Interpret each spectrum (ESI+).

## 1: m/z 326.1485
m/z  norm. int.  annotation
152.060  10
153.068  9  C12H9+
167.060  13  C11H7N2+
185.068  100  C11H9N2O+
186.069  15
212.083  12
213.060  29
215.021  8
224.071  4
233.035  18
251.046  14
262.132  7  C17H16N3+ (loss of CH2O2 + H2O)
280.142  50  C17H18N3O+ (loss of CH2O2)
281.146  7
ID: Likely formula C18H19N3O3 ([M+H]+, ion C18H20N3O3+). tR 328 s.
Candidates for C18H19N3O3 [M+H]+, with the chance of each: CC(C)CC(NC(=O)c1cc2c(cn1)[nH]c1ccccc12)C(=O)O: 51%; CCC(C)C(NC(=O)c1cc2c(cn1)[nH]c1ccccc12)C(=O)O: 7%; none of these: 42%

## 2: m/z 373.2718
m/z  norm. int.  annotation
121.097  16
133.097  18
145.096  14
147.111  19
173.107  11
187.143  14
199.130  11  C11H19O3+
213.159  24
227.133  11
229.192  14  C17H25+
239.181  17
254.200  100
255.208  71  C19H27+
355.270  39
ID: Ion formula C24H37O3+; adduct and structure open. tR 326 s.

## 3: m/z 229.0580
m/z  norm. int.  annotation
128.042  9
155.057  76
156.039  41
157.047  7
167.058  6  C11H7N2+ (loss of CH2O3)
183.053  85  C11H7N2O+ (loss of CH2O2)
184.057  8
184.086  6
185.069  17  C11H9N2O+ (loss of CO2)
201.062  100  C11H9N2O2+ (loss of CO)
202.068  14
210.066  8
211.050  8  C12H7N2O2+ (loss of H2O)
229.056  8  C12H9N2O3+ precursor
ID: Likely formula C12H8N2O3 ([M+H]+, ion C12H9N2O3+). tR 213 s.
Candidates for C12H8N2O3 [M+H]+, with the chance of each: 6-Hydroxy-beta-carboline-1-carboxylic acid, O=C(O)c1nccc2c1[nH]c1ccc(O)cc12: 8%; 1-hydroxy-9H-pyrido[3,4-b]indole-3-carboxylic acid, O=C(O)c1cc2c([nH]c3ccccc32)c(O)n1: 6%; none of these: 86%

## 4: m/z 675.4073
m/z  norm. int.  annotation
199.018  6  C6H8NaO6+
217.029  4  C6H10NaO7+
481.365  6
499.374  100
500.379  32
501.382  6
517.384  5
675.405  29  C36H60NaO10+ precursor
ID: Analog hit: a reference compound | CC(CCC(=O)O)C1CCC2C3CCC4CC(OC5OC(C(=O)O)C(O)C(O)C5O)CCC4(C)C3CC(O)C12C | [M+Na]+ | delta +84.0939 | +C6H12. So [M+Na]+ of C36H60O10. tR 406 s.

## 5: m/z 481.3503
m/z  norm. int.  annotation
145.099  28  C11H13+
159.113  31
173.131  20  C13H17+
201.162  19  C15H21+
211.145  54  C16H19+
253.191  85  C19H25+
254.197  19
255.209  57  C19H27+
271.200  21
283.241  32
395.292  18  C27H39O2+ (loss of CH10O4)
409.309  100  C28H41O2+ (loss of H8O4)
410.311  25
427.318  29  C28H43O3+ (loss of 3 H2O)
ID: Likely formula C28H48O6 ([M+H]+, ion C28H49O6+). tR 336 s.
Candidates for C28H48O6 [M+H]+, with the chance of each: COC(=O)C(C)CCC(O)C(C)C1CCC2C3C(O)CC4CC(O)CCC4(C)C3CC(O)C12C: 47%; CC(CCC(C)(O)C(C)C(=O)O)C1CCC2C3C(O)CC4CC(O)CCC4(C)C3CC(O)C12C: 5%; none of these: 48%

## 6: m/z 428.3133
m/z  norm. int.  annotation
109.094  9
120.076  100
121.082  16
133.098  8  C10H13+
145.100  8  C11H13+
159.114  7  C12H15+
161.129  13  C12H17+
163.146  8  C12H19+
166.082  33
175.144  13
187.145  11  C14H19+
201.159  9  C15H21+
215.182  10
413.345  12
ID: Ion formula C27H42NO3+; adduct and structure open. tR 435 s.

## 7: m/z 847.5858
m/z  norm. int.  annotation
413.305  8  C27H41O3+
435.284  100
436.287  29
437.292  4
453.296  45
454.299  13
476.311  7
ID: Ion formula C54H80NaO6+; adduct and structure open. tR 420 s.

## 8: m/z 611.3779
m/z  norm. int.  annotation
147.114  13  C11H15+
161.129  14  C12H17+
175.146  12  C13H19+
189.160  12  C14H21+
201.160  26  C15H21+
203.177  13  C15H23+
215.178  27  C16H23+
255.208  15  C19H27+
379.298  14  C20H43O6+
381.313  45  C27H41O+
539.336  25  C33H47O6+ (loss of H8O4)
557.344  100  C33H49O7+ (loss of 3 H2O)
558.349  42
575.355  14  C33H51O8+ (loss of 2 H2O)
ID: Ion formula C33H55O10+; adduct and structure open. tR 336 s.

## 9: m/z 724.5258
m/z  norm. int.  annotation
146.976  26
184.070  28  C5H15NO4P+
203.179  28  C15H23+
266.282  33  C18H36N+
269.229  19
279.265  31  C19H35O+
361.271  100  C23H37O3+
362.272  23
364.262  39
542.491  51  C36H64NO2+
543.486  23
666.485  41  C38H69NO6P+ (loss of C3H6O)
667.481  17
668.503  18
ID: Ion formula C41H75NO7P+; adduct and structure open. tR 461 s.

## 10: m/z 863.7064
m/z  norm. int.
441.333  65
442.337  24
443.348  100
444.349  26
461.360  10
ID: Ion formula C54H96NaO6+; adduct and structure open. tR 401 s.

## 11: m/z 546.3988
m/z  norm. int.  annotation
121.061  80
133.081  46
147.078  36  C10H11O+
149.094  26  C10H13O+
163.113  21
165.087  47
177.103  13
209.113  30  C12H17O3+
247.204  100  C17H27O+
248.207  15
291.229  79  C19H31O2+
292.235  27
403.231  14  C20H35O8+
487.275  21
ID: Likely formula C29H52O8 ([M+NH4]+, ion C29H56NO8+). tR 393 s.
Candidates for C29H52O8 [M+NH4]+, with the chance of each: CCCCCCCCCc1ccc(OCCOCCOCCOCCOCCOCCOCCO)cc1: 53%; CCCCCCCCCc1ccccc1OCCOCCOCCOCCOCCOCCOCCO: 5%; none of these: 42%

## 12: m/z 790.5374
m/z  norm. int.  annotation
120.955  10
164.006  14
184.070  100  C5H15NO4P+
185.072  11
216.925  8
226.945  20
341.307  9
627.543  13
628.540  10
649.488  19  C39H70O5P+
649.514  22  C43H69O4+
650.520  13  C39H73NO4P+
651.535  9
747.489  9  C43H72O8P+ (loss of C2H5N)
ID: Best ion formula, uncertain: C45H77NO8P+. tR 623 s.

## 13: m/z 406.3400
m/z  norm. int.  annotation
95.056  8
147.117  5  C11H15+
213.163  10  C16H21+
254.199  15
255.205  18  C14H27N2O2+
333.325  100  C22H41N2+ (loss of C2H3NO2)
334.322  22  C21H40N3+ (loss of C3H4O2)
355.233  8
355.267  25
356.259  8
360.334  64  C23H42N3+ (loss of CH2O2)
361.327  13
362.349  29  C23H44N3+ (loss of CO2)
406.339  63  C24H44N3O2+ precursor
ID: Likely formula C24H43N3O2 ([M+H]+, ion C24H44N3O2+). Class: Carboxylic acids and derivatives. tR 327 s.

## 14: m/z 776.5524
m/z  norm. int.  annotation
109.094  8
117.067  8  C9H9+
131.087  8
133.098  7  C10H13+
145.100  6  C11H13+
146.979  10
184.071  100  C5H15NO4P+
294.318  9
307.295  10  C21H39O+
385.273  81
386.277  27
387.296  6  C22H44O3P+
392.287  19
633.584  6
ID: Ion formula C45H79NO7P+; adduct and structure open. tR 522 s.

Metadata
Source given for the study: animalia
MS platform: maXis
Preparation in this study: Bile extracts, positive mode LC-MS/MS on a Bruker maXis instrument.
Method: positive mode LC-MS/MS, maXis
Material: bile
Project: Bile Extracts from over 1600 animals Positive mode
Tags: Bile Acids, Animals, Bile Salts
